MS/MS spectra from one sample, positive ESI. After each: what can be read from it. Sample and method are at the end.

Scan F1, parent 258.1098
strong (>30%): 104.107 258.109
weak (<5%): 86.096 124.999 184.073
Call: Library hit: Glycero-3-phosphocholine; C8H20NO6P; [M+H]+; C[N+](C)(C)CCOP(=O)([O-])OCC(O)CO.
Peak assignments: 86.096 = C5H12N+ (loss of C3H9O6P); 104.107 = C5H14NO+ choline; 124.999 = C2H6O4P+ (loss of C6H15NO2); 184.073 = C5H15NO4P+ phosphocholine head group; 258.109 = C8H21NO6P+ precursor

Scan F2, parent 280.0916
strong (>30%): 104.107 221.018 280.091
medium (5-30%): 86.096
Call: Glycero-3-phosphocholine, C[N+](C)(C)CCOP(=O)([O-])OCC(O)CO; C8H20NO6P, [M+Na]+. No standard was run.
Peak assignments: 86.096 = C5H12N+ (loss of C3H8NaO6P); 104.107 = C5H14NO+ choline; 221.018 = C5H11NaO6P+ (loss of C3H9N); 280.091 = C8H20NNaO6P+ precursor
Ranked candidates for C8H20NO6P [M+Na]+: Glycero-3-phosphocholine, C[N+](C)(C)CCOP(=O)([O-])OCC(O)CO (0.98); other (0.02)

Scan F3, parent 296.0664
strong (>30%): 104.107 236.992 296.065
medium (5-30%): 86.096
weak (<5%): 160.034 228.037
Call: Glycero-3-phosphocholine, C[N+](C)(C)CCOP(=O)([O-])OCC(O)CO; C8H20NO6P, [M+K]+. No standard was run.
Peak assignments: 86.096 = C5H12N+; 104.107 = C5H14NO+ choline; 236.992 = C5H11KO6P+ (loss of C3H9N); 296.065 = C8H20KNO6P+ precursor
Ranked candidates for C8H20NO6P [M+K]+: Glycero-3-phosphocholine, C[N+](C)(C)CCOP(=O)([O-])OCC(O)CO (0.95); other (0.05)

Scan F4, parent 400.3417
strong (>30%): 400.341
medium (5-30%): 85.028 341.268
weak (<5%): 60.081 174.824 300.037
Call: [M+H]+ of CAR 16:0, C23H45NO4 (rule-based lipid annotation).
Peak assignments: 60.081 = C3H10N+; 85.028 = C4H5O2+; 341.268 = C20H37O4+ (loss of C3H9N); 400.341 = C23H46NO4+ precursor

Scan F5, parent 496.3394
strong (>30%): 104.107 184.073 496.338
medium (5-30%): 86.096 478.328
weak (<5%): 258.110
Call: LPC 16:0, C24H50NO7P, [M+H]+; lysophosphatidylcholine by its class-specific fragments. The spectrum gives chain length, not branching or attachment site.
Peak assignments: 86.096 = C5H12N+; 104.107 = C5H14NO+; 184.073 = C5H15NO4P+; 478.328 = C24H49NO6P+ (loss of H2O); 496.338 = C24H51NO7P+ precursor

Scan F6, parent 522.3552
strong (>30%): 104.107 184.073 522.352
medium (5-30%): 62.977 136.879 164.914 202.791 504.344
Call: [M+H]+ of LPC 18:1, C26H52NO7P (rule-based lipid annotation).
Peak assignments: 104.107 = C5H14NO+; 184.073 = C5H15NO4P+; 504.344 = C26H51NO6P+ (loss of H2O); 522.352 = C26H53NO7P+ precursor

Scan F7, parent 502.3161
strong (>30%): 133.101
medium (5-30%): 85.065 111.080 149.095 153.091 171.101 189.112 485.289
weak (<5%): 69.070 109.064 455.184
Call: [M+NH4]+ of C29H40O6; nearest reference C1(C(O)CO)OC(c2ccc(CCC)cc2)OC2C(CCC)OC(c3ccc(CCC)cc3)OC12, or a close isomer.
Peak assignments: 85.065 = C5H9O+; 109.064 = C7H9O+; 133.101 = C10H13+; 149.095 = C10H13O+; 153.091 = C9H13O2+; 171.101 = C9H15O3+; 189.112 = C9H17O4+; 485.289 = C29H41O6+ (loss of NH3)

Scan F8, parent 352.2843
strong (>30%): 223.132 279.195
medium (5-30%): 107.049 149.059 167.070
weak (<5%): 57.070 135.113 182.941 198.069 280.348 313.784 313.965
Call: C21H38NO3+; most likely C21H34O3 as [M+NH4]+. No structure assigned.
Peak assignments: 57.070 = C4H9+; 107.049 = C7H7O+; 149.059 = C9H9O2+; 167.070 = C9H11O3+ (loss of C12H27N); 223.132 = C13H19O3+ (loss of C8H19N); 279.195 = C17H27O3+ (loss of C4H11N)
Ranked candidates for C21H34O3 [M+NH4]+: butyl 3-(3,5-ditert-butyl-4-hydroxyphenyl)propanoate, CCCCOC(=O)CCc1cc(C(C)(C)C)c(O)c(C(C)(C)C)c1 (0.36); CC(C)COC(=O)CCc1cc(C(C)(C)C)c(O)c(C(C)(C)C)c1 (0.04); other (0.60)

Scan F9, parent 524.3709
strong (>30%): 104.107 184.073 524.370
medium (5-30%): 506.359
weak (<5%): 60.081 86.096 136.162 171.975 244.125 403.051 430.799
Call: LPC 18:0, C26H54NO7P, [M+H]+; lysophosphatidylcholine by its class-specific fragments.
Peak assignments: 86.096 = C5H12N+; 104.107 = C5H14NO+; 184.073 = C5H15NO4P+; 506.359 = C26H53NO6P+ (loss of H2O); 524.370 = C26H55NO7P+ precursor

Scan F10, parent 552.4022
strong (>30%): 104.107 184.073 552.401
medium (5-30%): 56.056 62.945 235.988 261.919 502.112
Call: lysophosphatidylcholine; LPC 20:0; C28H58NO7P; [M+H]+.
Peak assignments: 104.107 = C5H14NO+; 184.073 = C5H15NO4P+; 552.401 = C28H59NO7P+ precursor

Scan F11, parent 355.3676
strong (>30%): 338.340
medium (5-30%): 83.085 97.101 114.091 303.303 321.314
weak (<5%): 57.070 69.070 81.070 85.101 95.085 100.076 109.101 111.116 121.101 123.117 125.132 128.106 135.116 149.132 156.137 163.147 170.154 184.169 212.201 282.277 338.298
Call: Ion formula probably C22H47N2O+.
Peak assignments: 83.085 = C6H11+; 97.101 = C7H13+; 111.116 = C8H15+; 114.091 = C6H12NO+; 338.340 = C22H44NO+ (loss of NH3)

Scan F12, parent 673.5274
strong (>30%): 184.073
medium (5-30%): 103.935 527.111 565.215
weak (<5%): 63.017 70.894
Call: Level 3: SM 32:2;O2 | C37H73N2O6P | [M+H]+.
Peak assignments: 184.073 = C5H15NO4P+

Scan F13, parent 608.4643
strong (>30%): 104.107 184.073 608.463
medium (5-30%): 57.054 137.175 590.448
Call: Fragments are those of a lysophosphatidylcholine. Mass fits LPC 24:0, C32H66NO7P, as [M+H]+.
Peak assignments: 104.107 = C5H14NO+; 184.073 = C5H15NO4P+; 608.463 = C32H67NO7P+ precursor

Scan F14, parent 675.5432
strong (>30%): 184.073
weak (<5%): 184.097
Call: Fragments are those of a sphingomyelin. Mass fits SM 32:1;O2, C37H75N2O6P, as [M+H]+. Only the total of carbons and double bonds is known.
Peak assignments: 184.073 = C5H15NO4P+

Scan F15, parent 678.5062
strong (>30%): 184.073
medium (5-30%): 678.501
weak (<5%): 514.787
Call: [M+H]+ of PC 28:0, C36H72NO8P (rule-based lipid annotation).
Peak assignments: 184.073 = C5H15NO4P+; 678.501 = C36H73NO8P+ precursor

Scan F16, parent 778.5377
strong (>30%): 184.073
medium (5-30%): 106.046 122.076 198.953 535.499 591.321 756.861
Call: Fragments are those of a phosphatidylcholine. Mass fits PC 36:6, C44H76NO8P, as [M+H]+.
Peak assignments: 184.073 = C5H15NO4P+

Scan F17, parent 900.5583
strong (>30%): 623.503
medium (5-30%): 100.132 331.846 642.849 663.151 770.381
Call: PI 38:6, C47H79O13P, [M+NH4]+; phosphatidylinositol by its class-specific fragments. Sum composition; the individual chains are not resolved.
Peak assignments: 623.503 = C41H67O4+

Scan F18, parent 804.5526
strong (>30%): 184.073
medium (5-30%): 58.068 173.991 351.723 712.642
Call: [M+H]+ of PC 38:7, C46H78NO8P (rule-based lipid annotation).
Peak assignments: 184.073 = C5H15NO4P+

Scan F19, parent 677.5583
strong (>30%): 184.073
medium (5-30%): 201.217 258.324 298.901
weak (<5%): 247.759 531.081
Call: SM 32:0;O2, C37H77N2O6P, [M+H]+; sphingomyelin by its class-specific fragments.
Peak assignments: 184.073 = C5H15NO4P+

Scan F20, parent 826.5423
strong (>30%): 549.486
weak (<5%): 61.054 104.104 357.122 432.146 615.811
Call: phosphatidylinositol; PI 32:1; C41H77O13P; [M+NH4]+.
Peak assignments: 357.122 = C20H22O4P+; 549.486 = C35H65O4+

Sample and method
Sample origin: Homo sapiens
MS platform: Thermo Q Exactive Orbitrap
Study design: Lipidomics of CWR22res prostate cancer cells comparing empty-vector control with THEM6 overexpression. Part of a study of how THEM6 shapes lipid remodelling, especially ether lipids, in castration-resistant prostate cancer. Each line was run in three biological replicates with three injection sets.
Sample metadata: material: prostate cancer cells; strain: CWR22res; extract: butanol-methanol 1:1; genotype: THEM6 overexpression; condition: CWR22res_T6_OE
Data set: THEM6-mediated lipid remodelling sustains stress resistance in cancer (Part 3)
